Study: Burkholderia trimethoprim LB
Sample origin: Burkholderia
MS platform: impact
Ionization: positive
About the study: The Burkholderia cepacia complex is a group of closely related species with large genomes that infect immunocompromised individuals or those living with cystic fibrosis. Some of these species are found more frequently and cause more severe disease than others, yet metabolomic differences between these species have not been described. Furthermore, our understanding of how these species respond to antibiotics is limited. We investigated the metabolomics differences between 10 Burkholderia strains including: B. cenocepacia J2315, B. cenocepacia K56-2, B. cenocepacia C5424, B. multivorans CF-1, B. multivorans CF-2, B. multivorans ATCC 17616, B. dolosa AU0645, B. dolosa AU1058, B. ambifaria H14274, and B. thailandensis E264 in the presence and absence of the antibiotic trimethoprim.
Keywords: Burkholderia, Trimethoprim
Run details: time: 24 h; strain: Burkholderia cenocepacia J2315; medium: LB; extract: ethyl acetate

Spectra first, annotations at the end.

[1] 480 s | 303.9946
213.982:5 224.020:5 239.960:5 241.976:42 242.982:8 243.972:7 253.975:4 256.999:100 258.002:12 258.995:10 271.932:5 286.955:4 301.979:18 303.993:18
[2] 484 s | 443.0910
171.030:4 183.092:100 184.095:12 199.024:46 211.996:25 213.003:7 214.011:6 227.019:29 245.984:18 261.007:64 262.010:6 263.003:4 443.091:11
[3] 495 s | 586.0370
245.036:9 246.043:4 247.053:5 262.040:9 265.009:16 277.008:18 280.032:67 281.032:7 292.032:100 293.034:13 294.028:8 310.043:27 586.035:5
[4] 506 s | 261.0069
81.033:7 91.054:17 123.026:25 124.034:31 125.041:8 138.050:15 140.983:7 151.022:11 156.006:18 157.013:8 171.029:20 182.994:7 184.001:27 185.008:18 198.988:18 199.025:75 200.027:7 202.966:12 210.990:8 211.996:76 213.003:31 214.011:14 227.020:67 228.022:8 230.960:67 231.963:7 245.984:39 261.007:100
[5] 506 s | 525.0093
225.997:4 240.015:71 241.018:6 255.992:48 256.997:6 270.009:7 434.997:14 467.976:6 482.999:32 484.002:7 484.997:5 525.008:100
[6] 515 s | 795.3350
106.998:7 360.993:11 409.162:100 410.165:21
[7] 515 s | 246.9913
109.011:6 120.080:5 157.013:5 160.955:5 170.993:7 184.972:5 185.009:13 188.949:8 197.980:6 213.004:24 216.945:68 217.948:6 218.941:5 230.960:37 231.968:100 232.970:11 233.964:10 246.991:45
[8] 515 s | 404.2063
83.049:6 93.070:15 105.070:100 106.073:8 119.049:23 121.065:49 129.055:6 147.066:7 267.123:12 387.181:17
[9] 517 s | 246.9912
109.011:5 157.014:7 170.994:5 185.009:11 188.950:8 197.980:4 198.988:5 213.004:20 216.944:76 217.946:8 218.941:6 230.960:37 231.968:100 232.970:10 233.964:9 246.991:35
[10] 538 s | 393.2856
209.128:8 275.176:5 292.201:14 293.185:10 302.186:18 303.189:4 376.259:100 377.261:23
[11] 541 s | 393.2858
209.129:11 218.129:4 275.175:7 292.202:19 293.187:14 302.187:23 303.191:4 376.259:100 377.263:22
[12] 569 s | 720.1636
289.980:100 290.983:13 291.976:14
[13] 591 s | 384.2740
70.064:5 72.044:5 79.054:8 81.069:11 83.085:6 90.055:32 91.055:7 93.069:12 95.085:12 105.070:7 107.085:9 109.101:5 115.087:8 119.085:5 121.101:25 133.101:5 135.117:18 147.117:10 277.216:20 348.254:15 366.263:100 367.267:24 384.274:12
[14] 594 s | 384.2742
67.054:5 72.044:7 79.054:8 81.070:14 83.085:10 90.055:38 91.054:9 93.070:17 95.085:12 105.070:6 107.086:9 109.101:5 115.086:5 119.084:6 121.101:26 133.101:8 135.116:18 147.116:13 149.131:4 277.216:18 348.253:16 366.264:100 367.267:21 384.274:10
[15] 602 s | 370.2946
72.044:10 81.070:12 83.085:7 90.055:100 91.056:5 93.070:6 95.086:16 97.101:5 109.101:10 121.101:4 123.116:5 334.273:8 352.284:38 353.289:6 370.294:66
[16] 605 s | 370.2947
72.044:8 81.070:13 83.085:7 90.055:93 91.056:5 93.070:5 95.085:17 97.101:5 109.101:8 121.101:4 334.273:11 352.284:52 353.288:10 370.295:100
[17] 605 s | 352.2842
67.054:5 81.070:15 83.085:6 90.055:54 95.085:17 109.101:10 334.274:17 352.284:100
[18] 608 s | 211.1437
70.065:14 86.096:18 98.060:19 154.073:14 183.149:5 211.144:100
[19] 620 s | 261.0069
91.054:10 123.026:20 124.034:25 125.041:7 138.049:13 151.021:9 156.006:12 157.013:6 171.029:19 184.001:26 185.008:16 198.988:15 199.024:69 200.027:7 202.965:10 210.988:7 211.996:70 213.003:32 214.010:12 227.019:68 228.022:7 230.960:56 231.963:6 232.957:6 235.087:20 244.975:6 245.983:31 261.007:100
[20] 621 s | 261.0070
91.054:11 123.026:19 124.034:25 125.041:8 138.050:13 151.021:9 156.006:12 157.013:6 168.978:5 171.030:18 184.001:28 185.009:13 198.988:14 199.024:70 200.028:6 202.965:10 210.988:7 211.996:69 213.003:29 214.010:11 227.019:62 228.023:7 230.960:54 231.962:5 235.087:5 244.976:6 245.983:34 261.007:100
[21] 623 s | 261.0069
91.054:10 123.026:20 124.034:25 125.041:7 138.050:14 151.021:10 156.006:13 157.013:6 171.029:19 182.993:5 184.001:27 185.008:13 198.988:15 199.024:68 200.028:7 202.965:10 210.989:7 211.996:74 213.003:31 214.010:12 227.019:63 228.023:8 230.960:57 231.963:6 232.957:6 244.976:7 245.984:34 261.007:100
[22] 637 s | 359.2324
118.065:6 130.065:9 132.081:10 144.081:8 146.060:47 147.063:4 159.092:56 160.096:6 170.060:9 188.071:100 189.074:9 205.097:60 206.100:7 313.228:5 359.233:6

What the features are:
1 (303.9946): Level 4: C10H9NO6S2 | [M+H]+.
Peaks: 243.972: C8H6NO4S2+; 256.999: C9H7NO6S+•; 303.993: C10H10NO6S2+ (precursor)
2 (443.0910): No confident match or formula.
3 (586.0370): Unassigned.
4 (261.0069): The ion is C10H13O2S3+. Class: Organooxygen compounds.
Peaks: 81.033: C5H5O+; 91.054: C7H7+; 123.026: C7H7S+; 124.034: C7H8S+•; 125.041: C7H9S+; 138.050: C8H10S+•; 140.983: C6H5S2+; 151.022: C8H7OS+; 156.006: C7H8S2+•; 157.013: C7H9S2+; 171.029: C8H11S2+; 182.994: C8H7OS2+; 184.001: C8H8OS2+•; 185.008: C8H9OS2+; 198.988: C8H7O2S2+; 199.025: C9H11OS2+; 202.966: C7H7OS3+; 211.996: C9H8O2S2+•; 213.003: C9H9O2S2+; 214.011: C9H10O2S2+•; 227.020: C10H11O2S2+; 230.960: C8H7O2S3+; 245.984: C9H10O2S3+•; 261.007: C10H13O2S3+ (precursor)
5 (525.0093): Unassigned.
6 (795.3350): Likely formula C22H26O6 ([2M+Na]+, ion C44H52NaO12+). Another ion of the same compound would help confirm this.
Peaks: 106.998: C2H3O5+; 409.162: C22H26NaO6+
7 (246.9913): Level 2: C9H10O2S3 | [M+H]+ | CSC1=CC(=O)C(SC)=C(SC)C1=O. (Organic oxygen compounds / Organooxygen compounds).
Peaks: 185.009: C8H9OS2+; 188.949: C6H5OS3+; 213.004: C9H9O2S2+; 216.945: C7H5O2S3+; 230.960: C8H7O2S3+; 231.968: C8H8O2S3+•; 246.991: C9H11O2S3+ (precursor)
8 (404.2063): Likely formula C22H26O6 ([M+NH4]+, ion C22H30NO6+).
Candidates for C22H26O6 [M+NH4]+, with the chance of each: Cc1ccc(C2OC3COC(c4ccc(C)cc4)OC3C(C(O)CO)O2)cc1 0.28; Cc1cccc(C2OC3COC(c4cccc(C)c4)OC3C(C(O)CO)O2)c1 0.06; Cc1ccccc1C1OC2COC(c3ccccc3C)OC2C(C(O)CO)O1 0.05; Cc1ccc(C2OCC(C3OC(c4ccc(C)cc4)OC3C(O)CO)O2)cc1 0.04; other 0.57
Peaks: 83.049: C5H7O+; 93.070: C7H9+; 105.070: C8H9+; 119.049: C8H7O+; 121.065: C8H9O+; 129.055: C6H9O3+; 147.066: C6H11O4+; 267.123: C14H19O5+; 387.181: C22H27O6+
9 (246.9912): C9H10O2S3, [M+H]+, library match (level 2). SMILES CSC1=CC(=O)C(SC)=C(SC)C1=O. Belongs to Organooxygen compounds.
Peaks: 185.009: C8H9OS2+; 188.950: C6H5OS3+; 213.004: C9H9O2S2+; 216.944: C7H5O2S3+; 230.960: C8H7O2S3+; 231.968: C8H8O2S3+•; 246.991: C9H11O2S3+ (precursor)
10 (393.2856): The ion is C21H37N4O3+. Class: Benzene and substituted derivatives.
Peaks: 209.128: C11H17N2O2+; 275.176: C16H23N2O2+; 292.201: C16H26N3O2+; 293.185: C16H25N2O3+; 302.186: C19H26O3+•; 376.259: C21H34N3O3+
11 (393.2858): The ion is C21H37N4O3+. Class: Benzene and substituted derivatives.
Peaks: 209.129: C11H17N2O2+; 218.129: C12H16N3O+; 275.175: C16H23N2O2+; 292.202: C16H26N3O2+; 293.187: C16H25N2O3+; 302.187: C19H26O3+•; 376.259: C21H34N3O3+
12 (720.1636): Unknown.
13 (384.2740): Likely formula C21H37NO5 ([M+H]+, ion C21H38NO5+).
Peaks: 70.064: C4H8N+; 72.044: C3H6NO+; 79.054: C6H7+; 81.069: C6H9+; 83.085: C6H11+; 90.055: C3H8NO2+; 91.055: C7H7+; 93.069: C7H9+; 95.085: C7H11+; 105.070: C8H9+; 107.085: C8H11+; 109.101: C8H13+; 119.085: C9H11+; 121.101: C9H13+; 133.101: C10H13+; 135.117: C10H15+; 147.117: C11H15+; 277.216: C18H29O2+; 348.254: C21H34NO3+; 366.263: C21H36NO4+; 384.274: C21H38NO5+ (precursor)
14 (384.2742): Likely formula C21H37NO5 ([M+H]+, ion C21H38NO5+).
Peaks: 67.054: C5H7+; 72.044: C3H6NO+; 79.054: C6H7+; 81.070: C6H9+; 83.085: C6H11+; 90.055: C3H8NO2+; 91.054: C7H7+; 93.070: C7H9+; 95.085: C7H11+; 105.070: C8H9+; 107.086: C8H11+; 109.101: C8H13+; 119.084: C9H11+; 121.101: C9H13+; 133.101: C10H13+; 135.116: C10H15+; 147.116: C11H15+; 277.216: C18H29O2+; 348.253: C21H34NO3+; 366.264: C21H36NO4+; 384.274: C21H38NO5+ (precursor)
15 (370.2946): The ion is C21H40NO4+.
Peaks: 72.044: C3H6NO+; 81.070: C6H9+; 83.085: C6H11+; 90.055: C3H8NO2+; 93.070: C7H9+; 95.086: C7H11+; 97.101: C7H13+; 109.101: C8H13+; 121.101: C9H13+; 123.116: C9H15+; 334.273: C21H36NO2+; 352.284: C21H38NO3+; 370.294: C21H40NO4+ (precursor)
16 (370.2947): The ion is C21H40NO4+.
Peaks: 72.044: C3H6NO+; 81.070: C6H9+; 83.085: C6H11+; 90.055: C3H8NO2+; 93.070: C7H9+; 95.085: C7H11+; 97.101: C7H13+; 109.101: C8H13+; 121.101: C9H13+; 334.273: C21H36NO2+; 352.284: C21H38NO3+; 370.295: C21H40NO4+ (precursor)
17 (352.2842): The ion is C21H38NO3+.
Peaks: 67.054: C5H7+; 81.070: C6H9+; 83.085: C6H11+; 90.055: C3H8NO2+; 95.085: C7H11+; 109.101: C8H13+; 334.274: C21H36NO2+; 352.284: C21H38NO3+ (precursor)
18 (211.1437): Formula C11H18N2O2, ion [M+H]+. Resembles Cyclo(proline-leucine) (C1(=O)C(CC(C)C)NC(=O)C2CCCN12) but not peak for peak; possibly an isomer. Class: Carboxylic acids and derivatives.
Peaks: 70.065: C4H8N+; 86.096: C5H12N+; 98.060: C5H8NO+; 154.073: C7H10N2O2+•; 183.149: C10H19N2O+; 211.144: C11H19N2O2+ (precursor)
19 (261.0069): The ion is C10H13O2S3+. Class: Organooxygen compounds.
Peaks: 91.054: C7H7+; 123.026: C7H7S+; 124.034: C7H8S+•; 138.049: C8H10S+•; 151.021: C8H7OS+; 156.006: C7H8S2+•; 157.013: C7H9S2+; 171.029: C8H11S2+; 184.001: C8H8OS2+•; 185.008: C8H9OS2+; 198.988: C8H7O2S2+; 199.024: C9H11OS2+; 202.965: C7H7OS3+; 210.988: C9H7O2S2+; 211.996: C9H8O2S2+•; 213.003: C9H9O2S2+; 214.010: C9H10O2S2+•; 227.019: C10H11O2S2+; 230.960: C8H7O2S3+; 244.975: C9H9O2S3+; 245.983: C9H10O2S3+•; 261.007: C10H13O2S3+ (precursor)
20 (261.0070): The ion is C10H13O2S3+. Class: Organooxygen compounds.
Peaks: 91.054: C7H7+; 123.026: C7H7S+; 124.034: C7H8S+•; 138.050: C8H10S+•; 151.021: C8H7OS+; 156.006: C7H8S2+•; 157.013: C7H9S2+; 168.978: C7H5OS2+; 171.030: C8H11S2+; 184.001: C8H8OS2+•; 185.009: C8H9OS2+; 198.988: C8H7O2S2+; 199.024: C9H11OS2+; 202.965: C7H7OS3+; 210.988: C9H7O2S2+; 211.996: C9H8O2S2+•; 213.003: C9H9O2S2+; 227.019: C10H11O2S2+; 230.960: C8H7O2S3+; 244.976: C9H9O2S3+; 245.983: C9H10O2S3+•; 261.007: C10H13O2S3+ (precursor)
21 (261.0069): The ion is C10H13O2S3+. Class: Organooxygen compounds.
Peaks: 91.054: C7H7+; 123.026: C7H7S+; 124.034: C7H8S+•; 138.050: C8H10S+•; 151.021: C8H7OS+; 156.006: C7H8S2+•; 157.013: C7H9S2+; 171.029: C8H11S2+; 182.993: C8H7OS2+; 184.001: C8H8OS2+•; 185.008: C8H9OS2+; 198.988: C8H7O2S2+; 199.024: C9H11OS2+; 202.965: C7H7OS3+; 210.989: C9H7O2S2+; 211.996: C9H8O2S2+•; 213.003: C9H9O2S2+; 227.019: C10H11O2S2+; 230.960: C8H7O2S3+; 244.976: C9H9O2S3+; 245.984: C9H10O2S3+•; 261.007: C10H13O2S3+ (precursor)
22 (359.2324): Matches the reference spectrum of C10:0 N-Acyl Tryptophan. Formula C21H30N2O3, ion [M+H]+, structure c12ccccc1c(CC(NC(=O)CCCCCCCCC)C(=O)O)c[nH]2.
Peaks: 118.065: C8H8N+ (piece *c1c[nH]c2ccccc12); 130.065: C9H8N+ indolylmethyl (quinolinium); 132.081: C9H10N+ (piece *Cc1c[nH]c2ccccc12); 144.081: C10H10N+; 146.060: C9H8NO+; 159.092: C10H11N2+ tryptophan immonium; 170.060: C11H8NO+; 188.071: C11H10NO2+ (piece *C(Cc1c[nH]c2ccccc12)C(=O)O); 205.097: C11H13N2O2+ (piece *NC(Cc1c[nH]c2ccccc12)C(=O)O); 313.228: C20H29N2O+; 359.233: C21H31N2O3+ (precursor)
